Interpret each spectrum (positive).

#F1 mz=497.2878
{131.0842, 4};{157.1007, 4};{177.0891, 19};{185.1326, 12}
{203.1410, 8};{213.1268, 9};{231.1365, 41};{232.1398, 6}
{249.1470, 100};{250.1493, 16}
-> Composition C30H41O6+; not identified further. Estimated probability 0.99. Retention time: 13.7 min.
Assigned peaks: 249.1470 C15H21O3+; 231.1365 C15H19O2+; 213.1268 C15H17O+; 203.1410 C14H19O+; 185.1326 C14H17+; 177.0891 C11H13O2+; 157.1007 C12H13+

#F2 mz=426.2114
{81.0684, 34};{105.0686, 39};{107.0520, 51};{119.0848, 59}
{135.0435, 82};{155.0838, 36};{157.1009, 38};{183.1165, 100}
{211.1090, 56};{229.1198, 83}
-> Composition C21H32NO8+; not identified further. Estimated probability 0.99. Retention time: 12.7 min.
Assigned peaks: 229.1198 C15H17O2+; 183.1165 C14H15+; 157.1009 C12H13+; 155.0838 C12H11+; 135.0435 C8H7O2+; 119.0848 C9H11+; 105.0686 C8H9+; 81.0684 C6H9+

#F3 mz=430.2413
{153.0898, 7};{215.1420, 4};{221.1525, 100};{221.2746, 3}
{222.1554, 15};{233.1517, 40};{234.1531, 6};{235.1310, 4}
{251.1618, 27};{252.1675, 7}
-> C21H36NO8+; most likely C21H32O8 as [M+NH4]+. No structure assigned. Estimated probability 0.93. Retention time: 12.7 min.
Assigned peaks: 251.1618 C15H23O3+; 235.1310 C14H19O3+; 233.1517 C15H21O2+; 221.1525 C14H21O2+; 153.0898 C9H13O2+

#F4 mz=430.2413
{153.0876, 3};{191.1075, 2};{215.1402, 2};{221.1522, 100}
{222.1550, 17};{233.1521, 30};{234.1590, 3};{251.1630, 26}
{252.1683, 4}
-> C21H36NO8+; most likely C21H32O8 as [M+NH4]+. No structure assigned. Estimated probability 0.94. Retention time: 12.8 min.
Assigned peaks: 251.1630 C15H23O3+; 233.1521 C15H21O2+; 221.1522 C14H21O2+

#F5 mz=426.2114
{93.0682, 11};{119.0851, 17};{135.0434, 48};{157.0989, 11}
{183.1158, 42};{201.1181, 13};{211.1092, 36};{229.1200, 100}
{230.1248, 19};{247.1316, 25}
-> C21H32NO8+; most likely C21H28O8 as [M+NH4]+. No structure assigned. Class: Prenol lipids. Estimated probability 0.95. Retention time: 12.7 min.
Assigned peaks: 247.1316 C15H19O3+; 229.1200 C15H17O2+; 211.1092 C15H15O+; 183.1158 C14H15+; 135.0434 C8H7O2+; 119.0851 C9H11+; 93.0682 C7H9+

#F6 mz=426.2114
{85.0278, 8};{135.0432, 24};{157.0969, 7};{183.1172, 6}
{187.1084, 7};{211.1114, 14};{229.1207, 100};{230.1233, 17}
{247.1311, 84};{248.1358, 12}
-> C21H32NO8+; most likely C21H28O8 as [M+NH4]+. No structure assigned. Estimated probability 0.96. Retention time: 12.9 min.
Assigned peaks: 247.1311 C15H19O3+; 229.1207 C15H17O2+; 211.1114 C15H15O+; 183.1172 C14H15+; 135.0432 C8H7O2+; 85.0278 C4H5O2+

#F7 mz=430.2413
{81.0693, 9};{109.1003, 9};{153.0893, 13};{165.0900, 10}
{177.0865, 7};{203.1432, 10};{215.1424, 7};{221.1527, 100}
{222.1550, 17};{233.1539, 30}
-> C21H36NO8+; most likely C21H32O8 as [M+NH4]+. No structure assigned. Estimated probability 0.96. Retention time: 12.8 min.
Assigned peaks: 233.1539 C15H21O2+; 221.1527 C14H21O2+; 215.1424 C15H19O+; 203.1432 C14H19O+; 165.0900 C10H13O2+; 153.0893 C9H13O2+; 109.1003 C8H13+; 81.0693 C6H9+

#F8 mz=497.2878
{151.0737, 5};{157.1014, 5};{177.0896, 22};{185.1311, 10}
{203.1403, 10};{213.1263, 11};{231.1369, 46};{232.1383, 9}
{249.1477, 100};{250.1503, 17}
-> Composition C30H41O6+; not identified further. Estimated probability 0.98. Retention time: 13.6 min.
Assigned peaks: 249.1477 C15H21O3+; 231.1369 C15H19O2+; 213.1263 C15H17O+; 185.1311 C14H17+; 177.0896 C11H13O2+; 157.1014 C12H13+; 151.0737 C9H11O2+

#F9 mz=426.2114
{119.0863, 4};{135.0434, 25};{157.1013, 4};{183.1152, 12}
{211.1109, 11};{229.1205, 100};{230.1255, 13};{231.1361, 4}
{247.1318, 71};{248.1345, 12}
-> C21H32NO8+; most likely C21H28O8 as [M+NH4]+. No structure assigned. Class: Prenol lipids. Estimated probability 0.97. Retention time: 12.8 min.
Assigned peaks: 247.1318 C15H19O3+; 231.1361 C15H19O2+; 229.1205 C15H17O2+; 211.1109 C15H15O+; 183.1152 C14H15+; 157.1013 C12H13+; 135.0434 C8H7O2+

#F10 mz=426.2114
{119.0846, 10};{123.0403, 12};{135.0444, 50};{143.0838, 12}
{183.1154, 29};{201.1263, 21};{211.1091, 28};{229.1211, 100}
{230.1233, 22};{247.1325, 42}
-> C21H32NO8+; most likely C21H28O8 as [M+NH4]+. No structure assigned. Class: Prenol lipids. Estimated probability 0.95. Retention time: 12.9 min.
Assigned peaks: 247.1325 C15H19O3+; 229.1211 C15H17O2+; 211.1091 C15H15O+; 201.1263 C14H17O+; 183.1154 C14H15+; 143.0838 C11H11+; 135.0444 C8H7O2+; 119.0846 C9H11+

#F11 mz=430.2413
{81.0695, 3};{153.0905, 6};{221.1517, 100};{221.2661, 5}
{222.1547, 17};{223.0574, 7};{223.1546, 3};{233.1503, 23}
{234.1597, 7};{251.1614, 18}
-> C21H36NO8+; most likely C21H32O8 as [M+NH4]+. No structure assigned. Estimated probability 0.91. Retention time: 12.9 min.
Assigned peaks: 251.1614 C15H23O3+; 223.0574 C11H11O5+; 221.1517 C14H21O2+; 153.0905 C9H13O2+

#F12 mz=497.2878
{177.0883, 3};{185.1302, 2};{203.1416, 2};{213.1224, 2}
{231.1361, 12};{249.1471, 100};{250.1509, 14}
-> Composition C30H41O6+; not identified further. Estimated probability 0.98. Retention time: 13.6 min.
Assigned peaks: 249.1471 C15H21O3+; 231.1361 C15H19O2+

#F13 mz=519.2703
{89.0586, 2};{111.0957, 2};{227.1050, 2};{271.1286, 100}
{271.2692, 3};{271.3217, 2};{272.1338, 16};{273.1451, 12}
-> Composition C30H40NaO6+; not identified further. Estimated probability 0.99. Retention time: 13.6 min.
Assigned peaks: 271.1286 C15H20NaO3+

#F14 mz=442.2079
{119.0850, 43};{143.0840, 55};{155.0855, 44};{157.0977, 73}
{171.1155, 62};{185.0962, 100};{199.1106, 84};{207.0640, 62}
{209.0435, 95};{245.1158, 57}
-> Composition C21H32NO9+; not identified further. Estimated probability 0.99. Retention time: 13.6 min.
Assigned peaks: 245.1158 C15H17O3+; 209.0435 C10H9O5+; 207.0640 C11H11O4+; 199.1106 C14H15O+; 185.0962 C13H13O+; 171.1155 C13H15+; 155.0855 C12H11+; 143.0840 C11H11+; 119.0850 C9H11+

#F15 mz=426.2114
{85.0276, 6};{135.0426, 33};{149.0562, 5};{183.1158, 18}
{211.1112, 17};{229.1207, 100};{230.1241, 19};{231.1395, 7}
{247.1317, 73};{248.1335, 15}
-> C21H32NO8+; most likely C21H28O8 as [M+NH4]+. No structure assigned. Class: Prenol lipids. Estimated probability 0.97. Retention time: 12.7 min.
Assigned peaks: 247.1317 C15H19O3+; 229.1207 C15H17O2+; 211.1112 C15H15O+; 183.1158 C14H15+; 135.0426 C8H7O2+; 85.0276 C4H5O2+

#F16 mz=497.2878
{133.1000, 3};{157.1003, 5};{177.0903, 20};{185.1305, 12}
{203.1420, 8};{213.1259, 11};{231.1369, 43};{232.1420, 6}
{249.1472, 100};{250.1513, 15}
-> Composition C30H41O6+; not identified further. Estimated probability 0.99. Retention time: 13.7 min.
Assigned peaks: 249.1472 C15H21O3+; 231.1369 C15H19O2+; 213.1259 C15H17O+; 203.1420 C14H19O+; 185.1305 C14H17+; 177.0903 C11H13O2+; 157.1003 C12H13+

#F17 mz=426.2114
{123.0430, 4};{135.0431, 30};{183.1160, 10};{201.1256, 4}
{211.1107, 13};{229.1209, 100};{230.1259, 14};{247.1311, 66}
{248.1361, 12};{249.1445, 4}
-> C21H32NO8+; most likely C21H28O8 as [M+NH4]+. No structure assigned. Class: Prenol lipids. Estimated probability 0.98. Retention time: 12.8 min.
Assigned peaks: 247.1311 C15H19O3+; 229.1209 C15H17O2+; 211.1107 C15H15O+; 201.1256 C14H17O+; 183.1160 C14H15+; 135.0431 C8H7O2+; 123.0430 C7H7O2+

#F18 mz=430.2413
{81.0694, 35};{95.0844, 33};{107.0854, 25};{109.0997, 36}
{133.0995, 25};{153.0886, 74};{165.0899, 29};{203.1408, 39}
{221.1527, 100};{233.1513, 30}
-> C21H36NO8+; most likely C21H32O8 as [M+NH4]+. No structure assigned. Estimated probability 0.95. Retention time: 12.8 min.
Assigned peaks: 233.1513 C15H21O2+; 221.1527 C14H21O2+; 203.1408 C14H19O+; 165.0899 C10H13O2+; 133.0995 C10H13+; 109.0997 C8H13+; 107.0854 C8H11+; 95.0844 C7H11+; 81.0694 C6H9+

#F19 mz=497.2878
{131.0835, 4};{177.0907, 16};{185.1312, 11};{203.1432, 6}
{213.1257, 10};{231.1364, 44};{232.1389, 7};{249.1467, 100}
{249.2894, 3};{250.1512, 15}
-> Composition C30H41O6+; not identified further. Estimated probability 0.98. Retention time: 13.6 min.
Assigned peaks: 249.1467 C15H21O3+; 231.1364 C15H19O2+; 213.1257 C15H17O+; 203.1432 C14H19O+; 185.1312 C14H17+; 177.0907 C11H13O2+

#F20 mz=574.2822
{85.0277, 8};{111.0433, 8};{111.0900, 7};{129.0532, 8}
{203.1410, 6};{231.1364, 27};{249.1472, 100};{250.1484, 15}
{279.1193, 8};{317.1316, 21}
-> Composition C27H44NO12+; not identified further. Estimated probability 0.99. Retention time: 12.5 min.
Assigned peaks: 279.1193 C15H19O5+; 249.1472 C15H21O3+; 231.1364 C15H19O2+; 203.1410 C14H19O+; 129.0532 C6H9O3+; 111.0433 C6H7O2+; 85.0277 C4H5O2+

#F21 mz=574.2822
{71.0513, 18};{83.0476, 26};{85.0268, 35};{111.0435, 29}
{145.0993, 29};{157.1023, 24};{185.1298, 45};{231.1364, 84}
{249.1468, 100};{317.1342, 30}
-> C27H44NO12+; most likely C27H40O12 as [M+NH4]+. No structure assigned. Estimated probability 0.94. Retention time: 12.5 min.
Assigned peaks: 249.1468 C15H21O3+; 231.1364 C15H19O2+; 145.0993 C11H13+; 111.0435 C6H7O2+; 85.0268 C4H5O2+; 83.0476 C5H7O+

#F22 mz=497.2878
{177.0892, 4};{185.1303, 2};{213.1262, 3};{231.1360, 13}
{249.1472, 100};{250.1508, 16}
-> Composition C30H41O6+; not identified further. Estimated probability 0.98. Retention time: 13.6 min.
Assigned peaks: 249.1472 C15H21O3+; 231.1360 C15H19O2+

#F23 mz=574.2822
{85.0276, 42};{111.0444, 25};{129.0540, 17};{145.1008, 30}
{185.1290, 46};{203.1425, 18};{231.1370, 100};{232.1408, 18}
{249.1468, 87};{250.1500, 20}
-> C27H44NO12+; most likely C27H40O12 as [M+NH4]+. No structure assigned. Estimated probability 0.95. Retention time: 12.5 min.
Assigned peaks: 249.1468 C15H21O3+; 231.1370 C15H19O2+; 203.1425 C14H19O+; 145.1008 C11H13+; 129.0540 C6H9O3+; 111.0444 C6H7O2+; 85.0276 C4H5O2+

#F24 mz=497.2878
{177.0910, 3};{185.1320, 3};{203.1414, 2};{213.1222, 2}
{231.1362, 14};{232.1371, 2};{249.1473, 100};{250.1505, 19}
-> Composition C30H41O6+; not identified further. Estimated probability 0.98. Retention time: 13.6 min.
Assigned peaks: 249.1473 C15H21O3+; 231.1362 C15H19O2+

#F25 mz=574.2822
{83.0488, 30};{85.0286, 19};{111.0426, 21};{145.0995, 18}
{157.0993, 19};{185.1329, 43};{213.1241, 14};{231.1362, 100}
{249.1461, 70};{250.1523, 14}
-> C27H44NO12+; most likely C27H40O12 as [M+NH4]+. No structure assigned. Estimated probability 0.95. Retention time: 12.4 min.
Assigned peaks: 249.1461 C15H21O3+; 231.1362 C15H19O2+; 185.1329 C14H17+; 157.0993 C12H13+; 145.0995 C11H13+; 111.0426 C6H7O2+; 85.0286 C4H5O2+; 83.0488 C5H7O+

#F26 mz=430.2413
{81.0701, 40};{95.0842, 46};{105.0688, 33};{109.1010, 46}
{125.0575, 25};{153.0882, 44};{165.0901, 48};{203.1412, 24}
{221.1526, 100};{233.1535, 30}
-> C21H36NO8+; most likely C21H32O8 as [M+NH4]+. No structure assigned. Estimated probability 0.95. Retention time: 12.7 min.
Assigned peaks: 233.1535 C15H21O2+; 221.1526 C14H21O2+; 203.1412 C14H19O+; 165.0901 C10H13O2+; 109.1010 C8H13+; 105.0688 C8H9+; 95.0842 C7H11+; 81.0701 C6H9+

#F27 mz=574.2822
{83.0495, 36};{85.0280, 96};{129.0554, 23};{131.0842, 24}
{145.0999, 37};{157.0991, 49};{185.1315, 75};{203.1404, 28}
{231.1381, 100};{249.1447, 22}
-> Composition C27H44NO12+; not identified further. Class: Prenol lipids. Estimated probability 0.98. Retention time: 12.5 min.
Assigned peaks: 231.1381 C15H19O2+; 185.1315 C14H17+; 157.0991 C12H13+; 145.0999 C11H13+; 131.0842 C10H11+; 85.0280 C4H5O2+; 83.0495 C5H7O+

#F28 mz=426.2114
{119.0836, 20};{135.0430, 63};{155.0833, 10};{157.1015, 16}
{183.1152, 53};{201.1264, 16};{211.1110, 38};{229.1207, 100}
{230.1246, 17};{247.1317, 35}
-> C21H32NO8+; most likely C21H28O8 as [M+NH4]+. No structure assigned. Class: Prenol lipids. Estimated probability 0.97. Retention time: 12.8 min.
Assigned peaks: 247.1317 C15H19O3+; 229.1207 C15H17O2+; 211.1110 C15H15O+; 201.1264 C14H17O+; 183.1152 C14H15+; 157.1015 C12H13+; 135.0430 C8H7O2+

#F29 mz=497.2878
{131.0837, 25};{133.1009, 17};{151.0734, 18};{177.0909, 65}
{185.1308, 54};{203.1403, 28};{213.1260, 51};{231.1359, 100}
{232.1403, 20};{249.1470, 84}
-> Composition C30H41O6+; not identified further. Estimated probability 0.99. Retention time: 13.6 min.
Assigned peaks: 249.1470 C15H21O3+; 231.1359 C15H19O2+; 213.1260 C15H17O+; 185.1308 C14H17+; 177.0909 C11H13O2+; 151.0734 C9H11O2+; 133.1009 C10H13+; 131.0837 C10H11+

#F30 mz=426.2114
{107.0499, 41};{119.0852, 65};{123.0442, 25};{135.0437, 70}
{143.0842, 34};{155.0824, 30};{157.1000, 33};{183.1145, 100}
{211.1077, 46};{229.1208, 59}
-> C21H32NO8+; most likely C21H28O8 as [M+NH4]+. No structure assigned. Class: Prenol lipids. Estimated probability 0.97. Retention time: 12.8 min.
Assigned peaks: 229.1208 C15H17O2+; 183.1145 C14H15+; 157.1000 C12H13+; 143.0842 C11H11+; 135.0437 C8H7O2+; 123.0442 C7H7O2+; 119.0852 C9H11+; 107.0499 C7H7O+

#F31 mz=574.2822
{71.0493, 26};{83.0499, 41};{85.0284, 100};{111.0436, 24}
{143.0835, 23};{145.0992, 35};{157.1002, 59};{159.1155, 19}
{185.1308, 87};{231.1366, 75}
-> C27H44NO12+; most likely C27H40O12 as [M+NH4]+. No structure assigned. Class: Prenol lipids. Estimated probability 0.94. Retention time: 12.4 min.
Assigned peaks: 231.1366 C15H19O2+; 185.1308 C14H17+; 159.1155 C12H15+; 157.1002 C12H13+; 145.0992 C11H13+; 111.0436 C6H7O2+; 85.0284 C4H5O2+; 83.0499 C5H7O+; 71.0493 C4H7O+

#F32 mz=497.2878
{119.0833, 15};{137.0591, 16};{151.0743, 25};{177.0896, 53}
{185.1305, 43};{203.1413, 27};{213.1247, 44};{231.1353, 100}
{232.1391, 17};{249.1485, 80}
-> Composition C30H41O6+; not identified further. Estimated probability 0.99. Retention time: 13.6 min.
Assigned peaks: 249.1485 C15H21O3+; 231.1353 C15H19O2+; 213.1247 C15H17O+; 203.1413 C14H19O+; 185.1305 C14H17+; 177.0896 C11H13O2+; 151.0743 C9H11O2+; 137.0591 C8H9O2+

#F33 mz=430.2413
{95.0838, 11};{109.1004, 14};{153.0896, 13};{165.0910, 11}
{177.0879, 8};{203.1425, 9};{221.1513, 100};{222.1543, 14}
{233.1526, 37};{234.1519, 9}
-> C21H36NO8+; most likely C21H32O8 as [M+NH4]+. No structure assigned. Estimated probability 0.95. Retention time: 12.9 min.
Assigned peaks: 233.1526 C15H21O2+; 221.1513 C14H21O2+; 203.1425 C14H19O+; 165.0910 C10H13O2+; 153.0896 C9H13O2+; 109.1004 C8H13+; 95.0838 C7H11+

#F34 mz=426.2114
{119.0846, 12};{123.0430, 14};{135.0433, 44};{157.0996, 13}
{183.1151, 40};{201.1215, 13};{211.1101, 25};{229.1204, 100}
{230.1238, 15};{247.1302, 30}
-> C21H32NO8+; most likely C21H28O8 as [M+NH4]+. No structure assigned. Class: Prenol lipids. Estimated probability 0.95. Retention time: 12.8 min.
Assigned peaks: 247.1302 C15H19O3+; 229.1204 C15H17O2+; 211.1101 C15H15O+; 183.1151 C14H15+; 157.0996 C12H13+; 135.0433 C8H7O2+; 123.0430 C7H7O2+; 119.0846 C9H11+

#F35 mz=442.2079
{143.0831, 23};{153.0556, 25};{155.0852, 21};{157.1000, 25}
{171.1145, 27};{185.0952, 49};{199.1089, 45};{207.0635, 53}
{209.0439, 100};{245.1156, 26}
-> Composition C21H32NO9+; not identified further. Estimated probability 0.99. Retention time: 13.5 min.
Assigned peaks: 245.1156 C15H17O3+; 209.0439 C10H9O5+; 207.0635 C11H11O4+; 185.0952 C13H13O+; 157.1000 C12H13+; 155.0852 C12H11+; 153.0556 C11H7N+•

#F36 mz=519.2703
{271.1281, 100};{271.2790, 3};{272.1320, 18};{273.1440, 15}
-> Composition C30H40NaO6+; not identified further. Estimated probability 0.99. Retention time: 13.6 min.
Assigned peaks: 273.1440 C15H22NaO3+; 271.1281 C15H20NaO3+

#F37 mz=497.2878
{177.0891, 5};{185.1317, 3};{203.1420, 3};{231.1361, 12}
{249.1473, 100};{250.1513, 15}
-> Composition C30H41O6+; not identified further. Estimated probability 0.98. Retention time: 13.7 min.
Assigned peaks: 249.1473 C15H21O3+; 231.1361 C15H19O2+; 177.0891 C11H13O2+

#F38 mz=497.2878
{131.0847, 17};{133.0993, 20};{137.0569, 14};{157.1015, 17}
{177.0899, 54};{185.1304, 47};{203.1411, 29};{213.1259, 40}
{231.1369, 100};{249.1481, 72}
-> Composition C30H41O6+; not identified further. Estimated probability 0.99. Retention time: 13.7 min.
Assigned peaks: 249.1481 C15H21O3+; 231.1369 C15H19O2+; 213.1259 C15H17O+; 203.1411 C14H19O+; 185.1304 C14H17+; 177.0899 C11H13O2+; 157.1015 C12H13+; 133.0993 C10H13+; 131.0847 C10H11+

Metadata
Species: Sarcandra hainanensis
Instrument: 6520B Q-TOF LC/MS
Preparation in this study: Plant extract analysed by UPLC-MS/MS on an Agilent 6520B Q-TOF in positive mode, with separate acquisitions for precursor ranges 200-400, 400-600 and 600-1000.
Material: plant extract
Project: UPLC-MS/MS data of Sarcandra hainanensis extract
